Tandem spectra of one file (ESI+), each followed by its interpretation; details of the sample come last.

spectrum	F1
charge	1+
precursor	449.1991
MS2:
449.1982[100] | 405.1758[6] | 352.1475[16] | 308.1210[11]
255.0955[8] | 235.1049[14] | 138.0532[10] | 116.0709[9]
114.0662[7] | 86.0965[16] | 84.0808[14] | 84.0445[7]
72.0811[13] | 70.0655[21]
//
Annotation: Likely formula C19H30N4O7 ([M+Na]+, ion C19H30N4NaO7+). Estimated probability 0.95. Retention time: 1.5 min.

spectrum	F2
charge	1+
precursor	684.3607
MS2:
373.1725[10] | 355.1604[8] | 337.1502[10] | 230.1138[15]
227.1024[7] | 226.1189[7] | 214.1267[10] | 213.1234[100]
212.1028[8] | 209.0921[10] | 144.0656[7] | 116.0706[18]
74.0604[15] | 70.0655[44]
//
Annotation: Likely formula C30H49N7O11 ([M+H]+, ion C30H50N7O11+). Estimated probability 0.91. Retention time: 1.8 min.
Possible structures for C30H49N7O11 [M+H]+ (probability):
CC(=O)NC(C(=O)NC(C(=O)NC(CCC(N)=O)C(=O)NC(C(=O)N1CCCC1C(=O)N1CCCC1C(=O)O)C(C)C)C(C)O)C(C)O (in silico) 0.20
none of these 0.80

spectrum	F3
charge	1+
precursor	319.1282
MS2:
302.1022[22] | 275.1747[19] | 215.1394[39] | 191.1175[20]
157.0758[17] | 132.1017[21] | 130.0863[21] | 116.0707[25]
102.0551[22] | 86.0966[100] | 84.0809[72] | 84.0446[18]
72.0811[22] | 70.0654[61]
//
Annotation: Tentative composition C16H19N2O5+. Estimated probability 0.57. Retention time: 1.1 min.

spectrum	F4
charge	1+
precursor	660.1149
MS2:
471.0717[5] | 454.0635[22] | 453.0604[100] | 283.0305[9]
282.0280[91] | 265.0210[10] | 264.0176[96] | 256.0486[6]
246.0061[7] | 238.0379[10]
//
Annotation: No annotation. Retention time: 1.6 min.

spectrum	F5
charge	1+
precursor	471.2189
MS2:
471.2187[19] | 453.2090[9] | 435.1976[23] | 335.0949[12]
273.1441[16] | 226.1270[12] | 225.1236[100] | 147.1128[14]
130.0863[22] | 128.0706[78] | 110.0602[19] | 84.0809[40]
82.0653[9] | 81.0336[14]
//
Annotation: Fragment formulas: 225.1236 C11H17N2O3+, 128.0706 C6H10NO2+, 84.0809 C5H10N+. Ion formula C18H35N2O12+; adduct and structure open. Estimated probability 0.93. Retention time: 0.3 min.

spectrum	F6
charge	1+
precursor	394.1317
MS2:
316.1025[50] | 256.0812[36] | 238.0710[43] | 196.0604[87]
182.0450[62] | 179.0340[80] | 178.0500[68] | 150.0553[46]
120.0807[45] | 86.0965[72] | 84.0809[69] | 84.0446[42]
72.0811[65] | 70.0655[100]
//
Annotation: Assigned ions: 196.0604 C9H10NO4+, 179.0340 C9H7O4+, 178.0500 C9H8NO3+, 86.0965 C5H12N+, 84.0809 C5H10N+, 70.0655 C4H8N+. Likely formula C15H23NO11 ([M+H]+, ion C15H24NO11+). Estimated probability 0.95. Retention time: 0.8 min.
Possible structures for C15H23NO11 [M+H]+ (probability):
CC(=O)NC1C(O)CC(O)(C(=O)O)OC1C(OC(C)=O)C(O)COC(C)=O 0.22
CC(=O)NC1C(O)CC(O)(C(=O)O)OC1C(O)C(COC(C)=O)OC(C)=O 0.12
CC(=O)NC(C(O)CC(=O)C(=O)O)C(O)C(OC(C)=O)C(O)COC(C)=O 0.06
none of these 0.60

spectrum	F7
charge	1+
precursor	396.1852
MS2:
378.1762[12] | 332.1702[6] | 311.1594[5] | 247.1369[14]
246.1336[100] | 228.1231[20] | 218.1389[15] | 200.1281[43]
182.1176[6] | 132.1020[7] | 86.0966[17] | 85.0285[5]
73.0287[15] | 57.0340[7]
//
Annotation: Tentative composition C16H30NO10+. Estimated probability 0.81. Retention time: 0.4 min.

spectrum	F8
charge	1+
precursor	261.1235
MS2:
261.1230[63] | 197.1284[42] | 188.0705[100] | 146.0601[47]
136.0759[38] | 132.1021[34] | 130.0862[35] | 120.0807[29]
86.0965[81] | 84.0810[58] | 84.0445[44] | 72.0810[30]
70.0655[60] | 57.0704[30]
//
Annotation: Fragment formulas: 188.0705 C11H10NO2+, 146.0601 C9H8NO+, 86.0965 C5H12N+, 84.0810 C5H10N+, 84.0445 C4H6NO+, 70.0655 C4H8N+. Ion formula C14H17N2O3+; adduct and structure open. Estimated probability 0.94. Retention time: 1.3 min.

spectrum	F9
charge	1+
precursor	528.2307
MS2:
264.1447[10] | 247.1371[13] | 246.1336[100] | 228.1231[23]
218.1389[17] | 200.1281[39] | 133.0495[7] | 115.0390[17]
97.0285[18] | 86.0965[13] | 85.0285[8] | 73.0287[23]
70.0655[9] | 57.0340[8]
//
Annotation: Ion formula C21H38NO14+; adduct and structure open. Estimated probability 0.90. Retention time: 0.4 min.

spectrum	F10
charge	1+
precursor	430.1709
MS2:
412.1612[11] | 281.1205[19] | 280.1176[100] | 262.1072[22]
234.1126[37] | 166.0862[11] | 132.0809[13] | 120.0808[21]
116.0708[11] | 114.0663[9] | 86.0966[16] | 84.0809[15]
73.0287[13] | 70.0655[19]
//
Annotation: Likely formula C19H27NO10 ([M+H]+, ion C19H28NO10+). Estimated probability 0.97. Retention time: 0.6 min.

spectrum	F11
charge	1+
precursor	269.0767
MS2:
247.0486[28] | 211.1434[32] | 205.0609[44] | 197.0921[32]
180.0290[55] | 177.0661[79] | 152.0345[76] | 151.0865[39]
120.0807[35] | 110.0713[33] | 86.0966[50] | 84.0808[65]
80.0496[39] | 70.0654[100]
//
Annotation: Assigned ions: 177.0661 C9H9N2O2+, 152.0345 C7H6NO3+, 84.0808 C5H10N+, 70.0654 C4H8N+. Formula only (level 4): C11H12N2O6, [M+H]+. Retention time: 1.3 min.

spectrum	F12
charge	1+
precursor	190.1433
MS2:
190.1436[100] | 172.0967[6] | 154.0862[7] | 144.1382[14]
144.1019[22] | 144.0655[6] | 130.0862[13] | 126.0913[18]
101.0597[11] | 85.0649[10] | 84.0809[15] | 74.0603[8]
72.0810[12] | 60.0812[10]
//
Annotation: Fragment formulas: 144.1019 C7H14NO2+, 126.0913 C7H12NO+. Ion formula C9H20NO3+; adduct and structure open. Estimated probability 0.99. Retention time: 0.3 min.
Possible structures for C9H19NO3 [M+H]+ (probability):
C[N+](C)(C)C(CCCCO)C(=O)[O-] (in silico) 0.12
none of these 0.88

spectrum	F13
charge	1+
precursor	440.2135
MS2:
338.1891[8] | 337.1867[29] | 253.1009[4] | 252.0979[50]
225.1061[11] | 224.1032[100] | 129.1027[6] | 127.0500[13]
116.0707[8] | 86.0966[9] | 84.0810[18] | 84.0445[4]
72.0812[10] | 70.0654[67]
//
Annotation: Ion formula C19H30N5O7+; adduct and structure open. This ion alone may not settle the call. Estimated probability 0.95. Retention time: 1.1 min.

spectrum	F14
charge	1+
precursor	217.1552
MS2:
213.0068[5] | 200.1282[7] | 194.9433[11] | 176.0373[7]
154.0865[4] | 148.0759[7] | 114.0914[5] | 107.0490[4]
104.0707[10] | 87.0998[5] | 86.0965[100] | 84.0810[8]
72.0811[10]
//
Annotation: Main product ions: 104.0707 C4H10NO2+, 86.0965 C5H12N+, 72.0811 C4H10N+. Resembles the [M+H]+ spectrum of H-Leu-Ile-OH (CCC(C)C(NC(=O)C(N)CC(C)C)C(=O)O, m/z 245.1860); the precursor differs by -C2H4. So [M+H]+ of C10H20N2O3. The scaffold is a hypothesis. Retention time: 1.3 min.

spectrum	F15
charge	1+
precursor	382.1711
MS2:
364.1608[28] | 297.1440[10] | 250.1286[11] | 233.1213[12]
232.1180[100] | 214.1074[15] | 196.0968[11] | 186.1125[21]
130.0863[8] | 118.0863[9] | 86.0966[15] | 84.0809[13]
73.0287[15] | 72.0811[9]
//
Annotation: Peaks explained: 364.1608 C15H26NO9+, 232.1180 C10H18NO5+, 214.1074 C10H16NO4+, 186.1125 C9H16NO3+, 86.0966 C5H12N+, 73.0287 C3H5O2+. Likely formula C15H27NO10 ([M+H]+, ion C15H28NO10+). Class: Carboxylic acids and derivatives. Estimated probability 0.97. Retention time: 0.4 min.

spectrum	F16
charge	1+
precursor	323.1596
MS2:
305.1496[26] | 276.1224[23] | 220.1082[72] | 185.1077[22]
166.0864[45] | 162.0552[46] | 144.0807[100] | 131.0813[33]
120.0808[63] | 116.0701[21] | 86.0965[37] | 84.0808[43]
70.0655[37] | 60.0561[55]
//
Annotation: Tentative composition C16H23N2O5+. Estimated probability 0.57. Retention time: 1.2 min.

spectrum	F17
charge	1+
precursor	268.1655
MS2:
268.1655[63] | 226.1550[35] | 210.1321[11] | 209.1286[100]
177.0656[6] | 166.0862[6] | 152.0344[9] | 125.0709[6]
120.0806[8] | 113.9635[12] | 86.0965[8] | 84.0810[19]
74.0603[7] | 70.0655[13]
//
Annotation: Tentative composition C13H22N3O3+. Estimated probability 0.74. Retention time: 1.1 min.

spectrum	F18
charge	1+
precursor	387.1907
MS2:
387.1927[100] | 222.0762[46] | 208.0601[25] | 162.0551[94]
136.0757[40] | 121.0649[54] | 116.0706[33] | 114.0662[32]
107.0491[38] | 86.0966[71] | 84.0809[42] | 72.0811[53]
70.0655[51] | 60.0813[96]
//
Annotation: Likely formula C21H27N2O5 ([M]+, ion C21H27N2O5+). Class: Carboxylic acids and derivatives. Estimated probability 0.90. Retention time: 1.7 min.
Possible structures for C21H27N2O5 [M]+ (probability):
C[N+](C)(C)C(Cc1ccc(O)cc1)C(=O)NC(Cc1ccc(O)cc1)C(=O)O (in silico) 0.22
none of these 0.78

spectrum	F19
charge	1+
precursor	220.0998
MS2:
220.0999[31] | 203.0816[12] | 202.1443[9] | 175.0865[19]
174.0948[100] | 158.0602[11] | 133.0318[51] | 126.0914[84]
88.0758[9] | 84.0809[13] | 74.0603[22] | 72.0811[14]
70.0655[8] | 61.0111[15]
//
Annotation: Likely formula C9H17NO3S ([M+H]+, ion C9H18NO3S+). Class: Carboxylic acids and derivatives. Estimated probability 0.94. Retention time: 0.4 min.
Possible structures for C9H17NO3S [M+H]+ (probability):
CSCCC(NC(C)C(C)=O)C(=O)O (in silico) 0.17
4-methylsulfanyl-2-(2-oxobutylamino)butanoic acid, CCC(=O)CNC(CCSC)C(=O)O 0.05
none of these 0.78

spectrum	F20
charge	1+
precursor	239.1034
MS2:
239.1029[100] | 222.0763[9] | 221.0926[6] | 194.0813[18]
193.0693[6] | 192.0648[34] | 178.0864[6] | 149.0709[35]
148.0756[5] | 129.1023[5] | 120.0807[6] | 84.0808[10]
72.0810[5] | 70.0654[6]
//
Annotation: Tentative composition C11H15N2O4+. Estimated probability 0.69. Retention time: 0.8 min.

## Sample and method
Sample origin: Mus musculus
Mass spectrometer: Q Exactive
Preparation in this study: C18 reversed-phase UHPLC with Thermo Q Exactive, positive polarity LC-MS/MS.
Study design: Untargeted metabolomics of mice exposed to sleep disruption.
Treatment: sleep disruption (group not specified)
Strain: C57BL/6N
Method: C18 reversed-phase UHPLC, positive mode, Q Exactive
Study: ONR MouseStudy
